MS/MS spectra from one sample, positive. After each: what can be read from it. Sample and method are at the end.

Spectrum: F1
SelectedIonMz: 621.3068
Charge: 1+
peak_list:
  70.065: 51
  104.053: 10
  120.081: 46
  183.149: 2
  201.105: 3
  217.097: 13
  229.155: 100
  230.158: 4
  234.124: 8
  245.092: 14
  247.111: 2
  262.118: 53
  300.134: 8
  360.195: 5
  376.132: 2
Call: Likely formula C29H44N6O7S ([M+H]+, ion C29H45N6O7S+). RT 3.7 min.
Peak formulas, by exact mass: m/z 70.065 C4H8N+; m/z 104.053 C4H10NS+; m/z 120.081 C8H10N+; m/z 217.097 C12H13N2O2+; m/z 229.155 C11H21N2O3+; m/z 234.124 C12H16N3O2+; m/z 262.118 C13H16N3O3+
Candidates for C29H44N6O7S [M+H]+, with the chance of each: CSCCC(NC(=O)C(CC(N)=O)NC(=O)C(N)Cc1ccccc1)C(=O)N1CCCC1C(=O)NC(CC(C)C)C(=O)O (in silico) 0.07; CCC(C)C(NC(=O)C1CCCN1C(=O)C(CCSC)NC(=O)C(CC(N)=O)NC(=O)C(N)Cc1ccccc1)C(=O)O (in silico) 0.03; something else 0.90

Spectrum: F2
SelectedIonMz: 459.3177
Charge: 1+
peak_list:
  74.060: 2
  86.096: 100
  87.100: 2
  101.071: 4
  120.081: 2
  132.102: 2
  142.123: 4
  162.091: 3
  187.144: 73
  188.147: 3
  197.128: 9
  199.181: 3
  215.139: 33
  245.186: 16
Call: Ion formula C22H43N4O6+; adduct and structure open. RT 3.6 min.
Peak formulas, by exact mass: m/z 86.096 C5H12N+; m/z 187.144 C9H19N2O2+; m/z 197.128 C10H17N2O2+; m/z 215.139 C10H19N2O3+; m/z 245.186 C12H25N2O3+

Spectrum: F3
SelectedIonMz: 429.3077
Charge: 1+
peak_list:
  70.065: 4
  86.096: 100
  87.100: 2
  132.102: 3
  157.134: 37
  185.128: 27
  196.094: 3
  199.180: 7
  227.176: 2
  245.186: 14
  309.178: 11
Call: Likely formula C21H40N4O5 ([M+H]+, ion C21H41N4O5+). Class: Polypeptides. RT 3.7 min.
Peak formulas, by exact mass: m/z 70.065 C4H8N+; m/z 86.096 C5H12N+; m/z 157.134 C8H17N2O+; m/z 185.128 C9H17N2O2+; m/z 199.180 C11H23N2O+; m/z 245.186 C12H25N2O3+

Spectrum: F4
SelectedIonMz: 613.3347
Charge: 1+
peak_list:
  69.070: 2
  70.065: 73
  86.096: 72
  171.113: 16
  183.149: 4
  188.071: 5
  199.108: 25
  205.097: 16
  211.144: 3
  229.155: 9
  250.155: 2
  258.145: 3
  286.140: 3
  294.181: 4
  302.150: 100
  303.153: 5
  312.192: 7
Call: Ion formula C31H45N6O7+; adduct and structure open. RT 3.7 min.
Peak formulas, by exact mass: m/z 70.065 C4H8N+; m/z 86.096 C5H12N+; m/z 171.113 C8H15N2O2+; m/z 188.071 C11H10NO2+; m/z 199.108 C9H15N2O3+; m/z 205.097 C11H13N2O2+; m/z 229.155 C11H21N2O3+; m/z 294.181 C15H24N3O3+; m/z 302.150 C16H20N3O3+; m/z 312.192 C15H26N3O4+

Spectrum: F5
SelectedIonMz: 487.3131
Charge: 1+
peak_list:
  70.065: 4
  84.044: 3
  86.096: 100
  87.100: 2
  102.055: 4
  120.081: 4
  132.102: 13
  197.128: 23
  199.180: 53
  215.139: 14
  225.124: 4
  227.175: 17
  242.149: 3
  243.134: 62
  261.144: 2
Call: Ion formula C23H43N4O7+; adduct and structure open. RT 3.6 min.
Peak formulas, by exact mass: m/z 86.096 C5H12N+; m/z 102.055 C4H8NO2+; m/z 120.081 C8H10N+; m/z 132.102 C6H14NO2+; m/z 197.128 C10H17N2O2+; m/z 199.180 C11H23N2O+; m/z 215.139 C10H19N2O3+; m/z 225.124 C11H17N2O3+; m/z 227.175 C12H23N2O2+; m/z 243.134 C11H19N2O4+

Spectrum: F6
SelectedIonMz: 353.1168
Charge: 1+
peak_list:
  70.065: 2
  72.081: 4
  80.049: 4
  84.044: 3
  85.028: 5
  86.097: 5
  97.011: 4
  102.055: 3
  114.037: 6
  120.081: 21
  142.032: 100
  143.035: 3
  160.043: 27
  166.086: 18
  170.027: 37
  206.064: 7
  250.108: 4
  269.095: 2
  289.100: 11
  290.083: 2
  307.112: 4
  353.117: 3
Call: Ion formula C16H21N2O5S+; adduct and structure open. RT 3.7 min.
Peak formulas, by exact mass: m/z 72.081 C4H10N+; m/z 80.049 C5H6N+; m/z 85.028 C4H5O2+; m/z 86.097 C5H12N+; m/z 114.037 C5H8NS+; m/z 120.081 C8H10N+; m/z 142.032 C6H8NOS+; m/z 160.043 C6H10NO2S+; m/z 166.086 C9H12NO2+; m/z 170.027 C7H8NO2S+; m/z 206.064 C11H12NOS+; m/z 289.100 C15H17N2O2S+; m/z 353.117 C16H21N2O5S+ precursor
Candidates for C16H22N2O6S [M+H-H2O]+, with the chance of each: O=C(O)CCC(O)NC(CS)C(=O)NC(Cc1ccccc1)C(=O)O (in silico) 0.13; something else 0.87

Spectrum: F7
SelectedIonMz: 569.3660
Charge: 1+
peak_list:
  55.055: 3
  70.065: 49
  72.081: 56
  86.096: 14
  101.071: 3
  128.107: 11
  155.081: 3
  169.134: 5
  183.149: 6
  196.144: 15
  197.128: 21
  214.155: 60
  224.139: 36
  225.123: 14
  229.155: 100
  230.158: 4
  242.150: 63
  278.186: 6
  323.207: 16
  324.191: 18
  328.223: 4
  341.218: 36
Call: Likely formula C27H48N6O7 ([M+H]+, ion C27H49N6O7+). RT 3.6 min.
Peak formulas, by exact mass: m/z 70.065 C4H8N+; m/z 72.081 C4H10N+; m/z 86.096 C5H12N+; m/z 128.107 C7H14NO+; m/z 169.134 C9H17N2O+; m/z 183.149 C10H19N2O+; m/z 196.144 C10H18N3O+; m/z 197.128 C10H17N2O2+; m/z 214.155 C10H20N3O2+; m/z 224.139 C11H18N3O2+; m/z 225.123 C11H17N2O3+; m/z 229.155 C11H21N2O3+; m/z 242.150 C11H20N3O3+; m/z 278.186 C15H24N3O2+; m/z 324.191 C16H26N3O4+; m/z 341.218 C16H29N4O4+
Candidates for C27H48N6O7 [M+H]+, with the chance of each: CC(C)CC(NC(=O)C1CCCN1C(=O)C(NC(=O)C(CC(C)C)NC(=O)C(N)CCC(N)=O)C(C)C)C(=O)O (in silico) 0.06; CCC(C)C(NC(=O)C1CCCN1C(=O)C(NC(=O)C(CC(C)C)NC(=O)C(N)CCC(N)=O)C(C)C)C(=O)O (in silico) 0.06; something else 0.88

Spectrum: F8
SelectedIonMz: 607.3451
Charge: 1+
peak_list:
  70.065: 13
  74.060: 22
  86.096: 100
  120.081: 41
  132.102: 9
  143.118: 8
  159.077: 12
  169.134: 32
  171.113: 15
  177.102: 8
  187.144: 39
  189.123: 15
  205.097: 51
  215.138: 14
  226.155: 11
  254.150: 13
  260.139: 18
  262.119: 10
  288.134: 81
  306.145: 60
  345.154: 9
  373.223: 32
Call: Likely formula C29H46N6O8 ([M+H]+, ion C29H47N6O8+). RT 3.6 min.
Peak formulas, by exact mass: m/z 70.065 C4H8N+; m/z 74.060 C3H8NO+; m/z 86.096 C5H12N+; m/z 120.081 C8H10N+; m/z 132.102 C6H14NO2+; m/z 143.118 C7H15N2O+; m/z 159.077 C6H11N2O3+; m/z 169.134 C9H17N2O+; m/z 171.113 C8H15N2O2+; m/z 177.102 C10H13N2O+; m/z 187.144 C9H19N2O2+; m/z 189.123 C8H17N2O3+; m/z 205.097 C11H13N2O2+; m/z 215.138 C10H19N2O3+; m/z 226.155 C11H20N3O2+; m/z 254.150 C12H20N3O3+; m/z 260.139 C14H18N3O2+; m/z 262.119 C13H16N3O3+; m/z 288.134 C15H18N3O3+; m/z 306.145 C15H20N3O4+; m/z 345.154 C16H25O8+

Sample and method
Source given for the study: Mammalia
Mass spectrometer: Q Exactive
Preparation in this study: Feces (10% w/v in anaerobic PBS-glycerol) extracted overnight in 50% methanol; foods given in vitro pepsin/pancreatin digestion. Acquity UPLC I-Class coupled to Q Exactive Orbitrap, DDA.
Run details: material: in vitro digested food; method: LC-MS/MS, Q Exactive, DDA; extract: 50% methanol
Title: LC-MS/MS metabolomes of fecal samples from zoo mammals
